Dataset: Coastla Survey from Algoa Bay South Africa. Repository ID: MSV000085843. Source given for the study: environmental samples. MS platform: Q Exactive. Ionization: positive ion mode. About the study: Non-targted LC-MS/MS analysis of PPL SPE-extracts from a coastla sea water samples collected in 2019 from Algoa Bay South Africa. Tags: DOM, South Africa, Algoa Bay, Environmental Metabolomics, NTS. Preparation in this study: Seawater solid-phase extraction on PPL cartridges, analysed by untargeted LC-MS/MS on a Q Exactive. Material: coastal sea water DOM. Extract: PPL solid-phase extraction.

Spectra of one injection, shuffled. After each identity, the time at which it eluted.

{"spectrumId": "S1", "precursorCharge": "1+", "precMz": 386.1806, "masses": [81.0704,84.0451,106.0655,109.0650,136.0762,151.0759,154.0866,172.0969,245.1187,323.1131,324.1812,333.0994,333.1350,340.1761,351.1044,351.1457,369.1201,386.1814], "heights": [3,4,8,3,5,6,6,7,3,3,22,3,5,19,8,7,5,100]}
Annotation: Likely formula C18H27NO8 ([M+H]+, ion C18H28NO8+). RT 2.7 min.
Fragment ions: 81.0704 C6H9+; 84.0451 C4H6NO+; 106.0655 C7H8N+; 109.0650 C7H9O+; 136.0762 C8H10NO+; 151.0759 C9H11O2+; 154.0866 C8H12NO2+; 172.0969 C8H14NO3+; 323.1131 C16H19O7+; 324.1812 C17H26NO5+; 340.1761 C17H26NO6+; 386.1814 precursor

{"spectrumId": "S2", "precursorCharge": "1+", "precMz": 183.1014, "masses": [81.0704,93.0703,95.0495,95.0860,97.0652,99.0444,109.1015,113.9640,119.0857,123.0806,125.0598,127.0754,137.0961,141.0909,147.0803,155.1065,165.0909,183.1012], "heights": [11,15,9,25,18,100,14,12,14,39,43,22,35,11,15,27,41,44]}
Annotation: The ion is C10H15O3+. RT 3.1 min.
Fragment ions: 81.0704 C6H9+; 93.0703 C7H9+; 95.0495 C6H7O+; 95.0860 C7H11+; 97.0652 C6H9O+; 99.0444 C5H7O2+; 109.1015 C8H13+; 119.0857 C9H11+; 123.0806 C8H11O+; 125.0598 C7H9O2+; 127.0754 C7H11O2+; 137.0961 C9H13O+; 141.0909 C8H13O2+; 147.0803 C10H11O+; 155.1065 C9H15O2+; 165.0909 C10H13O2+; 183.1012 precursor

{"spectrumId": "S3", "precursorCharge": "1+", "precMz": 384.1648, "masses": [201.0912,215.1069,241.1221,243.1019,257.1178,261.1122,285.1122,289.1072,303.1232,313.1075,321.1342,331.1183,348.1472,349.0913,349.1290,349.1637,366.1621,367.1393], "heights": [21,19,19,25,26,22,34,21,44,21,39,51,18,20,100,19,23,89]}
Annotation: The ion is C18H26NO8+. RT 3.1 min.
Fragment ions: 201.0912 C13H13O2+; 215.1069 C14H15O2+; 241.1221 C16H17O2+; 243.1019 C15H15O3+; 257.1178 C16H17O3+; 261.1122 C15H17O4+; 285.1122 C17H17O4+; 289.1072 C16H17O5+; 303.1232 C17H19O5+; 313.1075 C18H17O5+; 321.1342 C17H21O6+; 331.1183 C18H19O6+; 349.1290 C18H21O7+; 367.1393 C18H23O8+

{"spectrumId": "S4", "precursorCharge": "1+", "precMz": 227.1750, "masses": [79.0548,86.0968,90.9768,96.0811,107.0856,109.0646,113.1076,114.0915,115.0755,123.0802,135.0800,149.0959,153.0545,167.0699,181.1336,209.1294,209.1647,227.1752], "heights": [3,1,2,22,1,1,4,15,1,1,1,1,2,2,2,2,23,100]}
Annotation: The ion is C12H23N2O2+. RT 2.5 min.
Fragment ions: 79.0548 C6H7+; 86.0968 C5H12N+; 96.0811 C6H10N+; 107.0856 C8H11+; 109.0646 C7H9O+; 113.1076 C6H13N2+; 114.0915 C6H12NO+; 115.0755 C6H11O2+; 123.0802 C8H11O+; 149.0959 C10H13O+; 181.1336 C10H17N2O+; 209.1647 C12H21N2O+; 227.1752 precursor

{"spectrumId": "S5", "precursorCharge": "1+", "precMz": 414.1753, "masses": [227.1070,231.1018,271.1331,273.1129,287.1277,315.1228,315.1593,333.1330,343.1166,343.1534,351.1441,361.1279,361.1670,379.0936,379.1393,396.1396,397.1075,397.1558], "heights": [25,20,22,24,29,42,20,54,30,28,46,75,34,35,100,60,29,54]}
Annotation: Likely formula C19H24O9 ([M+NH4]+, ion C19H28NO9+). RT 3.3 min.
Fragment ions: 227.1070 C15H15O2+; 231.1018 C14H15O3+; 271.1331 C17H19O3+; 273.1129 C16H17O4+; 287.1277 C17H19O4+; 315.1228 C18H19O5+; 333.1330 C18H21O6+; 351.1441 C18H23O7+; 361.1279 C19H21O7+; 379.1393 C19H23O8+

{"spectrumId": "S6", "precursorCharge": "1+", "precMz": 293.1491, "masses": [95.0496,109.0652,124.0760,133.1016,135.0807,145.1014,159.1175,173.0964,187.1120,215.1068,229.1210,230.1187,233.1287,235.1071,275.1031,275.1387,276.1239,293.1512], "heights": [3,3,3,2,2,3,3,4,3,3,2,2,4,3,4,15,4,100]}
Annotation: The ion is C15H21N2O4+. RT 3.1 min.
Fragment ions: 95.0496 C6H7O+; 109.0652 C7H9O+; 124.0760 C7H10NO+; 159.1175 C12H15+; 173.0964 C12H13O+; 187.1120 C13H15O+; 215.1068 C14H15O2+; 230.1187 C14H16NO2+; 233.1287 C13H17N2O2+; 235.1071 C12H15N2O3+; 275.1387 C15H19N2O3+; 276.1239 C15H18NO4+; 293.1512 precursor
Candidates for C15H20N2O4 [M+H]+, with the chance of each: Epiderstatin, CC1CC(C)C(O)=NC1=CC(=O)CC1CC(=O)N=C(O)C1 20%; CC1CC2OC(=O)C3(CCN=N3)C2CC2(C)OC(=O)CC12 (in silico) 8%; Bripiodionen, CC(C)C1OC(=C2C(=O)C(CC(N)=O)N=C2O)C=CC1C 3%; not listed 69%

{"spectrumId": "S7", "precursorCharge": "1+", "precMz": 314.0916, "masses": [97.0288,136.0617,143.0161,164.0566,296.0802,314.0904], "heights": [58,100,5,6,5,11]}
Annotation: Neutral formula C11H15N5O4S ([M+H]+); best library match 5'-Deoxy-5'-(methylsulfinyl)adenosine, SMILES CS(=O)CC1OC(n2cnc3c(N)ncnc32)C(O)C1O. RT 0.9 min.
Fragment ions: 97.0288 C5H5O2+; 136.0617 C5H6N5+ protonated adenine; 143.0161 C6H7O2S+; 164.0566 C6H6N5O+; 314.0904 precursor

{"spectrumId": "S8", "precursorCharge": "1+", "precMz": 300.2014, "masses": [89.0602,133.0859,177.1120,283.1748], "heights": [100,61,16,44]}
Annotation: Hexaethylene glycol, OCCOCCOCCOCCOCCOCCO; C12H26O7, [M+NH4]+. No standard was run. RT 2.9 min.
Fragment ions: 89.0602 C4H9O2+; 283.1748 C12H27O7+
Candidates for C12H26O7 [M+NH4]+, with the chance of each: Hexaethylene glycol, OCCOCCOCCOCCOCCOCCO 95%; not listed 5%

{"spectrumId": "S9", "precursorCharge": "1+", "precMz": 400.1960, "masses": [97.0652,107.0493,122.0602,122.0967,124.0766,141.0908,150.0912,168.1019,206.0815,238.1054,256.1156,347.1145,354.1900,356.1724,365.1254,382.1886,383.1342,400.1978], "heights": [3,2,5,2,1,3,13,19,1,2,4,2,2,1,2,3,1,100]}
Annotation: Formula C19H29NO8, ion [M+H]+. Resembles Onetine (CC1CC(O)(C(C)O)C(=O)OC2CCN(C)CC=C(COC(=O)C1(C)O)C2=O) but not peak for peak; possibly an isomer. RT 2.6 min.
Fragment ions: 97.0652 C6H9O+; 107.0493 C7H7O+; 122.0602 C7H8NO+; 122.0967 C8H12N+; 124.0766 C7H10NO+; 141.0908 C8H13O2+; 150.0912 C9H12NO+; 168.1019 C9H14NO2+; 400.1978 precursor

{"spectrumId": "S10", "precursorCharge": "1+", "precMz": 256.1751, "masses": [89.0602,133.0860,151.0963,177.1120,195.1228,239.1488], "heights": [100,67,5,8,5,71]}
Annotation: pentaethylene glycol, OCCOCCOCCOCCOCCO; C10H22O6, [M+NH4]+. No standard was run. RT 2.4 min.
Fragment ions: 89.0602 C4H9O2+; 151.0963 C6H15O4+; 177.1120 C8H17O4+; 195.1228 C8H19O5+; 239.1488 C10H23O6+
Candidates for C10H22O6 [M+NH4]+, with the chance of each: pentaethylene glycol, OCCOCCOCCOCCOCCO 91%; not listed 9%

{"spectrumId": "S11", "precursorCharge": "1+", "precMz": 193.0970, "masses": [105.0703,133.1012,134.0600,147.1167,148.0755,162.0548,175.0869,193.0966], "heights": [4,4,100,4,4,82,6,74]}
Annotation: Likely formula C10H12N2O2 ([M+H]+, ion C10H13N2O2+). RT 2.3 min.
Fragment ions: 105.0703 C8H9+; 134.0600 C8H8NO+; 148.0755 C9H10NO+; 162.0548 C9H8NO2+; 175.0869 C10H11N2O+; 193.0966 precursor
